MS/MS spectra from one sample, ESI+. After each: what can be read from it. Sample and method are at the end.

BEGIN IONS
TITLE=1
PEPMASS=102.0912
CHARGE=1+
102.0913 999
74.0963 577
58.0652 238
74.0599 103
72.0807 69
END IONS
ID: Ion formula C5H12NO+; adduct and structure open. Confidence 0.94. It comes off at 13.3 min.
Assigned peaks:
- 58.0652: C3H8N+ (loss of C2H4O)
- 72.0807: C4H10N+ (loss of CH2O)
- 74.0599: C3H8NO+ (loss of C2H4)
- 74.0963: C4H12N+ (loss of CO)
- 102.0913: precursor

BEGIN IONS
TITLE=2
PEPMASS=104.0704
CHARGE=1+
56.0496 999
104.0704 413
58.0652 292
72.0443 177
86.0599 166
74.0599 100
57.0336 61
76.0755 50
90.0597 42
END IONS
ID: Ion formula C4H10NO2+; adduct and structure open. Confidence 1.00. It comes off at 13.3 min.
Assigned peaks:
- 56.0496: C3H6N+ (loss of CH4O2)
- 57.0336: C3H5O+ (loss of CH5NO)
- 58.0652: C3H8N+ (loss of CH2O2)
- 72.0443: C3H6NO+ (loss of CH4O)
- 74.0599: C3H8NO+ (loss of CH2O)
- 76.0755: C3H10NO+ (loss of CO)
- 86.0599: C4H8NO+ (loss of H2O)
- 104.0704: precursor

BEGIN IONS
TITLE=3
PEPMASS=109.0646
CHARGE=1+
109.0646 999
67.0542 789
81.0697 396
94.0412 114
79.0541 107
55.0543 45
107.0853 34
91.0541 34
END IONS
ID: Ion formula C7H9O+; adduct and structure open. Confidence 1.00. It comes off at 13.3 min.
Assigned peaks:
- 55.0543: C4H7+ (loss of C3H2O)
- 67.0542: C5H7+ (loss of C2H2O)
- 79.0541: C6H7+ (loss of CH2O)
- 81.0697: C6H9+ (loss of CO)
- 91.0541: C7H7+ (loss of H2O)
- 94.0412: C6H6O+•
- 109.0646: precursor

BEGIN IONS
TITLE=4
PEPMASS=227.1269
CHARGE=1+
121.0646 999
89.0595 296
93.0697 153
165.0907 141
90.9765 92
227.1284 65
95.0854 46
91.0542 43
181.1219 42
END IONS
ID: Tentative composition C12H19O4+. Confidence 0.82. It comes off at 13.4 min.
Assigned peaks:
- 89.0595: C4H9O2+ (loss of C8H10O2)
- 91.0542: C7H7+ (loss of C5H12O4)
- 93.0697: C7H9+ (loss of C5H10O4)
- 95.0854: C7H11+ (loss of C5H8O4)
- 121.0646: C8H9O+ (loss of C4H10O3)
- 165.0907: C10H13O2+ (loss of C2H6O2)
- 181.1219: C11H17O2+ (loss of CH2O2)
- 227.1284: precursor

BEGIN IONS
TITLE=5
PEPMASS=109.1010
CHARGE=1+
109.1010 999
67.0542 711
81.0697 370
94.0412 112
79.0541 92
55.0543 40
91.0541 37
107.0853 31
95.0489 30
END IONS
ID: Ion formula C8H13+; adduct and structure open. Confidence 1.00. It comes off at 13.3 min.
Assigned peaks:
- 55.0543: C4H7+ (loss of C4H6)
- 67.0542: C5H7+ (loss of C3H6)
- 79.0541: C6H7+ (loss of C2H6)
- 81.0697: C6H9+ (loss of C2H4)
- 109.1010: precursor

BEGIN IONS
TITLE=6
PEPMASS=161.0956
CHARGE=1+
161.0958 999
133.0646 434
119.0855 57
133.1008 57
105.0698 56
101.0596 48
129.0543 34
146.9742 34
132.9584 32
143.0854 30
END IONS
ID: Ion formula C11H13O+; adduct and structure open. Confidence 1.00. It comes off at 13.3 min.
Assigned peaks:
- 105.0698: C8H9+ (loss of C3H4O)
- 119.0855: C9H11+ (loss of C2H2O)
- 133.0646: C9H9O+ (loss of C2H4)
- 133.1008: C10H13+ (loss of CO)
- 143.0854: C11H11+ (loss of H2O)
- 161.0958: precursor

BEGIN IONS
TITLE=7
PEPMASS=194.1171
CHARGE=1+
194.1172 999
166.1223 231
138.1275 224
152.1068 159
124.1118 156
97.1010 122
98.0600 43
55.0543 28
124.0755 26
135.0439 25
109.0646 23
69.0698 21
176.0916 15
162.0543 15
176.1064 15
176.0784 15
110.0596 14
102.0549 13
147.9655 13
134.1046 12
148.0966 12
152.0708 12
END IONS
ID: Ion formula C11H16NO2+; adduct and structure open. Confidence 0.92. It comes off at 13.2 min.
Assigned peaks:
- 55.0543: C4H7+ (loss of C7H9NO2)
- 69.0698: C5H9+ (loss of C6H7NO2)
- 97.1010: C7H13+ (loss of C4H3NO2)
- 98.0600: C5H8NO+ (loss of C6H8O)
- 102.0549: C4H8NO2+ (loss of C7H8)
- 109.0646: C7H9O+ (loss of C4H7NO)
- 110.0596: C6H8NO+ (loss of C5H8O)
- 124.0755: C7H10NO+ (loss of C4H6O)
- 124.1118: C8H14N+ (loss of C3H2O2)
- 135.0439: C8H7O2+ (loss of C3H9N)
- 138.1275: C9H16N+ (loss of C2O2)
- 152.0708: C8H10NO2+ (loss of C3H6)
- 152.1068: C9H14NO+ (loss of C2H2O)
- 166.1223: C10H16NO+ (loss of CO)
- 176.1064: C11H14NO+ (loss of H2O)
- 194.1172: precursor

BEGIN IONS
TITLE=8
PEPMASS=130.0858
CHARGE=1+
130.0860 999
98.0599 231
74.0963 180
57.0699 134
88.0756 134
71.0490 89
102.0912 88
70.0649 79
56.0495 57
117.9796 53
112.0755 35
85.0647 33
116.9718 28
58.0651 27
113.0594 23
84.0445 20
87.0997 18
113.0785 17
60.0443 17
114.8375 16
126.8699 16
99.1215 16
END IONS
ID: Ion formula C6H12NO2+; adduct and structure open. Confidence 1.00. It comes off at 13.3 min.
Assigned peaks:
- 56.0495: C3H6N+ (loss of C3H6O2)
- 57.0699: C4H9+ (loss of C2H3NO2)
- 58.0651: C3H8N+ (loss of C3H4O2)
- 60.0443: C2H6NO+ (loss of C4H6O)
- 70.0649: C4H8N+ (loss of C2H4O2)
- 71.0490: C4H7O+ (loss of C2H5NO)
- 74.0963: C4H12N+ (loss of C2O2)
- 84.0445: C4H6NO+ (loss of C2H6O)
- 85.0647: C5H9O+ (loss of CH3NO)
- 88.0756: C4H10NO+ (loss of C2H2O)
- 98.0599: C5H8NO+ (loss of CH4O)
- 102.0912: C5H12NO+ (loss of CO)
- 112.0755: C6H10NO+ (loss of H2O)
- 113.0594: C6H9O2+ (loss of NH3)
- 130.0860: precursor

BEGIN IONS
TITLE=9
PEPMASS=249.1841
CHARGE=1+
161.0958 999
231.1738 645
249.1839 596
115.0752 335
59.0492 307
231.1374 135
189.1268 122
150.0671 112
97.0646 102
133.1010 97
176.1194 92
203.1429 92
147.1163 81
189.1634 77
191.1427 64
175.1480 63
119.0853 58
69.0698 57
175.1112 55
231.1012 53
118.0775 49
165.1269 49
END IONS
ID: Tentative composition C16H25O2+. Confidence 0.86. It comes off at 13.3 min.
Assigned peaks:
- 59.0492: C3H7O+ (loss of C13H18O)
- 69.0698: C5H9+ (loss of C11H16O2)
- 97.0646: C6H9O+ (loss of C10H16O)
- 115.0752: C6H11O2+ (loss of C10H14)
- 119.0853: C9H11+ (loss of C7H14O2)
- 133.1010: C10H13+ (loss of C6H12O2)
- 147.1163: C11H15+ (loss of C5H10O2)
- 150.0671: C9H10O2+•
- 161.0958: C11H13O+ (loss of C5H12O)
- 165.1269: C11H17O+ (loss of C5H8O)
- 175.1112: C12H15O+ (loss of C4H10O)
- 175.1480: C13H19+ (loss of C3H6O2)
- 189.1268: C13H17O+ (loss of C3H8O)
- 189.1634: C14H21+ (loss of C2H4O2)
- 191.1427: C13H19O+ (loss of C3H6O)
- 203.1429: C14H19O+ (loss of C2H6O)
- 231.1738: C16H23O+ (loss of H2O)
- 249.1839: precursor

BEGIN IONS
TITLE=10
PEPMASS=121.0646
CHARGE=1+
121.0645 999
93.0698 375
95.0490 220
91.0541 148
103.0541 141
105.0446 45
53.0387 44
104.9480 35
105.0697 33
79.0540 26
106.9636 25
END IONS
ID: Ion formula C8H9O+; adduct and structure open. Confidence 1.00. It comes off at 13.2 min.
Assigned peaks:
- 53.0387: C4H5+ (loss of C4H4O)
- 79.0540: C6H7+ (loss of C2H2O)
- 91.0541: C7H7+ (loss of CH2O)
- 93.0698: C7H9+ (loss of CO)
- 95.0490: C6H7O+ (loss of C2H2)
- 103.0541: C8H7+ (loss of H2O)
- 121.0645: precursor

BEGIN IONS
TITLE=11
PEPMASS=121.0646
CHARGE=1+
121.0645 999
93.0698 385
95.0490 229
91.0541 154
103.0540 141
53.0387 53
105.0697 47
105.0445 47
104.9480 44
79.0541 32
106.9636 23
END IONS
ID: Ion formula C8H9O+; adduct and structure open. Confidence 1.00. It comes off at 13.4 min.
Assigned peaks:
- 53.0387: C4H5+ (loss of C4H4O)
- 79.0541: C6H7+ (loss of C2H2O)
- 91.0541: C7H7+ (loss of CH2O)
- 93.0698: C7H9+ (loss of CO)
- 95.0490: C6H7O+ (loss of C2H2)
- 103.0540: C8H7+ (loss of H2O)
- 121.0645: precursor

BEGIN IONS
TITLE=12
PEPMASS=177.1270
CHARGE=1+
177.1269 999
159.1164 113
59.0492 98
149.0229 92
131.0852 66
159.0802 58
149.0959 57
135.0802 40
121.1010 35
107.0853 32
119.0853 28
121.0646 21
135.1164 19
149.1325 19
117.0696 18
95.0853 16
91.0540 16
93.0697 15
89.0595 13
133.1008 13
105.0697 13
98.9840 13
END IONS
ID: Ion formula C12H17O+; adduct and structure open. Confidence 1.00. It comes off at 13.2 min.
Assigned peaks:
- 59.0492: C3H7O+ (loss of C9H10)
- 91.0540: C7H7+ (loss of C5H10O)
- 93.0697: C7H9+ (loss of C5H8O)
- 95.0853: C7H11+ (loss of C5H6O)
- 105.0697: C8H9+ (loss of C4H8O)
- 107.0853: C8H11+ (loss of C4H6O)
- 117.0696: C9H9+ (loss of C3H8O)
- 119.0853: C9H11+ (loss of C3H6O)
- 121.0646: C8H9O+ (loss of C4H8)
- 121.1010: C9H13+ (loss of C3H4O)
- 131.0852: C10H11+ (loss of C2H6O)
- 133.1008: C10H13+ (loss of C2H4O)
- 135.0802: C9H11O+ (loss of C3H6)
- 135.1164: C10H15+ (loss of C2H2O)
- 149.0959: C10H13O+ (loss of C2H4)
- 149.1325: C11H17+ (loss of CO)
- 159.1164: C12H15+ (loss of H2O)
- 177.1269: precursor

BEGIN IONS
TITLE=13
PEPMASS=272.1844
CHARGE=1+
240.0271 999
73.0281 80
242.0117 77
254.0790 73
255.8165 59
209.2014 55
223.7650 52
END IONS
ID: No annotation. It comes off at 13.4 min.

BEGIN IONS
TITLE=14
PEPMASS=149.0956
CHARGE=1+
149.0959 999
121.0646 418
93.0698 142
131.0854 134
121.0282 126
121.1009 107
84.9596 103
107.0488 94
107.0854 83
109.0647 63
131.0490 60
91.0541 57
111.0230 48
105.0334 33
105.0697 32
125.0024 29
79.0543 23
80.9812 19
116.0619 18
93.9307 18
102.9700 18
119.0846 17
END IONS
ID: Ion formula C10H13O+; adduct and structure open. Confidence 1.00. It comes off at 13.2 min.
Assigned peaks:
- 79.0543: C6H7+ (loss of C4H6O)
- 91.0541: C7H7+ (loss of C3H6O)
- 93.0698: C7H9+ (loss of C3H4O)
- 105.0334: C7H5O+ (loss of C3H8)
- 105.0697: C8H9+ (loss of C2H4O)
- 107.0488: C7H7O+ (loss of C3H6)
- 107.0854: C8H11+ (loss of C2H2O)
- 109.0647: C7H9O+ (loss of C3H4)
- 119.0846: C9H11+ (loss of CH2O)
- 121.0646: C8H9O+ (loss of C2H4)
- 121.1009: C9H13+ (loss of CO)
- 131.0854: C10H11+ (loss of H2O)
- 149.0959: precursor

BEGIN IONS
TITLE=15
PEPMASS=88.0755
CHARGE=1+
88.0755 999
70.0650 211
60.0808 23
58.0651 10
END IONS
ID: Likely formula C4H9NO ([M+H]+, ion C4H10NO+). Confidence 0.98. It comes off at 13.3 min.
Possible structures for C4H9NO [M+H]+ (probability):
- 2-(1-Aziridinyl)ethanol, OCCN1CC1: 18%
- (1-methylaziridin-2-yl)methanol, CN1CC1CO: 9%
- 3-ethylaziridin-2-ol, CCC1NC1O: 9%
- not listed: 64%
Assigned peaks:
- 58.0651: C3H8N+ (loss of CH2O)
- 60.0808: C3H10N+ (loss of CO)
- 70.0650: C4H8N+ (loss of H2O)
- 88.0755: precursor

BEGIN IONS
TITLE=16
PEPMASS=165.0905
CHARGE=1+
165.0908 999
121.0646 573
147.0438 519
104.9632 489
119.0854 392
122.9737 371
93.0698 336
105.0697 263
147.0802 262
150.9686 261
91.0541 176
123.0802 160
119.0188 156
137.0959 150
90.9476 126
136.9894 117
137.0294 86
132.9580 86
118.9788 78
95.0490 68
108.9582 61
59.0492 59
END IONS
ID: Ion formula C10H13O2+; adduct and structure open. Confidence 0.99. It comes off at 13.5 min.
Assigned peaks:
- 59.0492: C3H7O+ (loss of C7H6O)
- 91.0541: C7H7+ (loss of C3H6O2)
- 93.0698: C7H9+ (loss of C3H4O2)
- 95.0490: C6H7O+ (loss of C4H6O)
- 105.0697: C8H9+ (loss of C2H4O2)
- 119.0854: C9H11+ (loss of CH2O2)
- 121.0646: C8H9O+ (loss of C2H4O)
- 123.0802: C8H11O+ (loss of C2H2O)
- 137.0959: C9H13O+ (loss of CO)
- 147.0802: C10H11O+ (loss of H2O)
- 165.0908: precursor

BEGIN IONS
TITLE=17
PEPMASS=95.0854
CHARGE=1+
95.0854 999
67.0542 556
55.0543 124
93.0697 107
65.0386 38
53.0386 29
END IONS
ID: Ion formula C7H11+; adduct and structure open. Confidence 1.00. It comes off at 13.3 min.
Assigned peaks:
- 53.0386: C4H5+ (loss of C3H6)
- 55.0543: C4H7+ (loss of C3H4)
- 65.0386: C5H5+ (loss of C2H6)
- 67.0542: C5H7+ (loss of C2H4)
- 95.0854: precursor

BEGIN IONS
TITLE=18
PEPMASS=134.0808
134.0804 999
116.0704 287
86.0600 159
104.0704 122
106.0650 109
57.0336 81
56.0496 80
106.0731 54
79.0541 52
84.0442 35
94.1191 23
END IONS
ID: No confident match or formula. It comes off at 13.4 min.

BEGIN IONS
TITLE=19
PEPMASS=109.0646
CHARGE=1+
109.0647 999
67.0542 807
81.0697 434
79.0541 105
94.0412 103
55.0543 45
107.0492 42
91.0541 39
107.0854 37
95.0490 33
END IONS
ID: Ion formula C7H9O+; adduct and structure open. Confidence 1.00. It comes off at 13.2 min.
Assigned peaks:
- 55.0543: C4H7+ (loss of C3H2O)
- 67.0542: C5H7+ (loss of C2H2O)
- 79.0541: C6H7+ (loss of CH2O)
- 81.0697: C6H9+ (loss of CO)
- 91.0541: C7H7+ (loss of H2O)
- 94.0412: C6H6O+•
- 95.0490: C6H7O+ (loss of CH2)
- 109.0647: precursor

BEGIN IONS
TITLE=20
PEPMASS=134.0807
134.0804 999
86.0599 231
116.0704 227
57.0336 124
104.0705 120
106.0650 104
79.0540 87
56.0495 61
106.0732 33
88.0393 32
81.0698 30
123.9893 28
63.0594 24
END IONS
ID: No confident match or formula. It comes off at 13.2 min.

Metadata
Instrument: Q Exactive HF
Extract: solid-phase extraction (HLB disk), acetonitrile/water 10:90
Material: river surface water
Method: LC-HRMS Q Exactive HF, positive mode
Setting: river, Luxembourg monitoring
Data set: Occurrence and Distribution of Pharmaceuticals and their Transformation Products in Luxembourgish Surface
